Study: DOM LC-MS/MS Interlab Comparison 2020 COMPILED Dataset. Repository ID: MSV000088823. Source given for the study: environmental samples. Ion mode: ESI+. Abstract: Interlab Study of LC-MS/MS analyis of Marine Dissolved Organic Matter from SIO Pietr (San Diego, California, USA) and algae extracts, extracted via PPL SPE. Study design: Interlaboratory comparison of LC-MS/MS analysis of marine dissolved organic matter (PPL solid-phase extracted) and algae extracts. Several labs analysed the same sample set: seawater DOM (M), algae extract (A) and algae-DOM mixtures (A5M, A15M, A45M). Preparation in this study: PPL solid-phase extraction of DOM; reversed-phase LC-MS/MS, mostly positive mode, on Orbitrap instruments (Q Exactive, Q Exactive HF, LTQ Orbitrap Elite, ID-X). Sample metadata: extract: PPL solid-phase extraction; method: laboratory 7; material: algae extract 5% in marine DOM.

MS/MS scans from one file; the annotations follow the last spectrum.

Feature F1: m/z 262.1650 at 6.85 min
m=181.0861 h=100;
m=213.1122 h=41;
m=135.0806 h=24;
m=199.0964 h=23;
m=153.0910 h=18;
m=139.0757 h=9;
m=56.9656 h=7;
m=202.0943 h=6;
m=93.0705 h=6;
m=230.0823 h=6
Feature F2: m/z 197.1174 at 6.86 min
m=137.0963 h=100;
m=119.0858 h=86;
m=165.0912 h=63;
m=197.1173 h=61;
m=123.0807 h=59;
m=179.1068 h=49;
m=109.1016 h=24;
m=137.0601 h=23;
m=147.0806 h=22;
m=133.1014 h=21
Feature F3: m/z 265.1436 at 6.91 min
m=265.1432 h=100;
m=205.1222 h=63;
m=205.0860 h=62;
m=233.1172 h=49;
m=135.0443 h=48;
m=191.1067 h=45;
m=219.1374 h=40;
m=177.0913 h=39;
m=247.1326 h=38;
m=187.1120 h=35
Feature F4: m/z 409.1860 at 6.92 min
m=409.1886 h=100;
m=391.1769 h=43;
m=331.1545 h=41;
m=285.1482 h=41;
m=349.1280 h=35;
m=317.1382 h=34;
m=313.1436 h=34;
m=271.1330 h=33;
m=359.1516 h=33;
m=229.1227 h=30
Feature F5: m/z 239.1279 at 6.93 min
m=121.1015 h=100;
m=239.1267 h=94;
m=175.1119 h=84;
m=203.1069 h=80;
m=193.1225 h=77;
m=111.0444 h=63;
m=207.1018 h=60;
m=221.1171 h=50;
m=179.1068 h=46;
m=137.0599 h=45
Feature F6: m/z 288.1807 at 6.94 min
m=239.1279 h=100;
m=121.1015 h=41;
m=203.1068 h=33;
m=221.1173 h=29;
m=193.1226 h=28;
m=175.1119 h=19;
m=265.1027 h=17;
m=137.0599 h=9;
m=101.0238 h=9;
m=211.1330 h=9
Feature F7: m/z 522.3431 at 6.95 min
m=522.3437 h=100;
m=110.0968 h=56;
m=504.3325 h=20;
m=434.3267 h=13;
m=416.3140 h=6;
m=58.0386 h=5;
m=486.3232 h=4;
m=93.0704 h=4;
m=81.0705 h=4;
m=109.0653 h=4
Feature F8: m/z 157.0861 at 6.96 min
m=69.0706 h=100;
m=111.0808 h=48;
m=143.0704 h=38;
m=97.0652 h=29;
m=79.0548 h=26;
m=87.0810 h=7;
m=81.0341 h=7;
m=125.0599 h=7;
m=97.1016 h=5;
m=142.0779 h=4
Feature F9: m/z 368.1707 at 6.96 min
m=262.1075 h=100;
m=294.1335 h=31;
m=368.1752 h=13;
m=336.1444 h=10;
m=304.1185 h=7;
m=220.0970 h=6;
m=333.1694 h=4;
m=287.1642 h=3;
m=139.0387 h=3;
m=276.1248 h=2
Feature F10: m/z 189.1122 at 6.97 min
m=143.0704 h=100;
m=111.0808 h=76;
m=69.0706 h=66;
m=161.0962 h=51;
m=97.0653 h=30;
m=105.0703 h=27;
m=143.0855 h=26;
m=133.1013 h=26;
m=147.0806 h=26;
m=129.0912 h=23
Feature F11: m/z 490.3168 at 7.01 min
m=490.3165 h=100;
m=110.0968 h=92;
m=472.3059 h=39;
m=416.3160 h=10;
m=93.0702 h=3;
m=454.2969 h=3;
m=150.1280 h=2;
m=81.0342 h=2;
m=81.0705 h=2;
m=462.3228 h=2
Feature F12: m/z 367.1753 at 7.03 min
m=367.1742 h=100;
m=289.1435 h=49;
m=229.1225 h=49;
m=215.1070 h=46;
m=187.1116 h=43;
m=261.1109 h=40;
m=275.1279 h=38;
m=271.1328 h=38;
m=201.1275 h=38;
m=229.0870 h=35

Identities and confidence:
F1 (262.1650): C12H24NO5+; most likely C12H20O5 as [M+NH4]+. No structure assigned.
Peak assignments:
  93.0705 = C7H9+
  135.0806 = C9H11O+
  139.0757 = C8H11O2+
  153.0910 = C9H13O2+
  181.0861 = C10H13O3+ loss of C2H11NO2
  199.0964 = C10H15O4+ loss of C2H9NO
  213.1122 = C11H17O4+ loss of CH7NO
F2 (197.1174): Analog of Methyl jasmonate (CCC=CCC1C(=O)CCC1CC(=O)OC); mass difference -28.0313, -C2H4. Likely C11H16O3, observed as [M+H]+. Treat the relationship as a lead only.
Peak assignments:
  109.1016 = C8H13+ loss of C3H4O3
  119.0858 = C9H11+ loss of C2H6O3
  123.0807 = C8H11O+ loss of C3H6O2
  133.1014 = C10H13+ loss of CH2O2 + H2O
  137.0601 = C8H9O2+ loss of C3H8O
  137.0963 = C9H13O+ loss of C2H4O2
  147.0806 = C10H11O+ loss of CH6O2
  165.0912 = C10H13O2+ loss of CH4O
  179.1068 = C11H15O2+ loss of H2O
  197.1173 = C11H17O3+ (precursor)
F3 (265.1436): Composition C15H21O4+; not identified further.
Peak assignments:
  135.0443 = C8H7O2+
  177.0913 = C11H13O2+ loss of C4H8O2
  187.1120 = C13H15O+ loss of C2H6O3
  191.1067 = C12H15O2+ loss of C3H6O2
  205.0860 = C12H13O3+ loss of C3H8O
  205.1222 = C13H17O2+ loss of C2H4O2
  233.1172 = C14H17O3+ loss of CH4O
  265.1432 = C15H21O4+ (precursor)
F4 (409.1860): C21H29O8+; most likely C21H28O8 as [M+H]+. No structure assigned.
Peak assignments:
  229.1227 = C15H17O2+
  271.1330 = C17H19O3+
  313.1436 = C19H21O4+ loss of C2H8O4
  331.1545 = C19H23O5+ loss of C2H6O3
  391.1769 = C21H27O7+ loss of H2O
  409.1886 = C21H29O8+ (precursor)
F5 (239.1279): Unassigned.
F6 (288.1807): C14H26NO5+; most likely C14H22O5 as [M+NH4]+. No structure assigned.
Peak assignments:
  101.0238 = C4H5O3+
  121.1015 = C9H13+
  137.0599 = C8H9O2+
  175.1119 = C12H15O+
  193.1226 = C12H17O2+ loss of C2H9NO3
  203.1068 = C13H15O2+ loss of CH11NO3
  211.1330 = C12H19O3+ loss of C2H7NO2
  221.1173 = C13H17O3+ loss of CH9NO2
  239.1279 = C13H19O4+ loss of CH7NO
F7 (522.3431): Composition C29H48NO7+; not identified further.
Peak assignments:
  81.0705 = C6H9+
  93.0704 = C7H9+
  109.0653 = C7H9O+
  110.0968 = C7H12N+
  434.3267 = C26H44NO4+ loss of C3H4O3
  486.3232 = C29H44NO5+ loss of 2 H2O
  504.3325 = C29H46NO6+ loss of H2O
  522.3437 = C29H48NO7+ (precursor)
F8 (157.0861): Composition C8H13O3+; not identified further.
Peak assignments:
  69.0706 = C5H9+ loss of C3H4O3
  79.0548 = C6H7+ loss of C2H6O3
  81.0341 = C5H5O+ loss of C3H8O2
  87.0810 = C5H11O+ loss of C3H2O2
  97.0652 = C6H9O+ loss of C2H4O2
  111.0808 = C7H11O+ loss of CH2O2
  125.0599 = C7H9O2+ loss of CH4O
  143.0704 = C7H11O3+ loss of CH2
F9 (368.1707): Composition C18H26NO7+; not identified further.
Peak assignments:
  220.0970 = C12H14NO3+
  262.1075 = C14H16NO4+
  304.1185 = C16H18NO5+ loss of C2H8O2
  336.1444 = C17H22NO6+ loss of CH4O
  368.1752 = C18H26NO7+ (precursor)
F10 (189.1122): C9H17O4+; most likely C9H16O4 as [M+H]+. No structure assigned.
Peak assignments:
  69.0706 = C5H9+
  97.0653 = C6H9O+ loss of C3H8O3
  105.0703 = C8H9+ loss of CH8O4
  111.0808 = C7H11O+ loss of C2H6O3
  129.0912 = C7H13O2+ loss of C2H4O2
  143.0704 = C7H11O3+ loss of C2H6O
F11 (490.3168): Composition C28H44NO6+; not identified further.
Peak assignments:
  110.0968 = C7H12N+
  416.3160 = C26H42NO3+ loss of C2H2O3
  472.3059 = C28H42NO5+ loss of H2O
  490.3165 = C28H44NO6+ (precursor)
F12 (367.1753): Composition C19H27O7+; not identified further.
Peak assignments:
  187.1116 = C13H15O+
  201.1275 = C14H17O+
  215.1070 = C14H15O2+
  229.1225 = C15H17O2+
  275.1279 = C16H19O4+ loss of C3H8O3
  289.1435 = C17H21O4+ loss of C2H6O3
  367.1742 = C19H27O7+ (precursor)
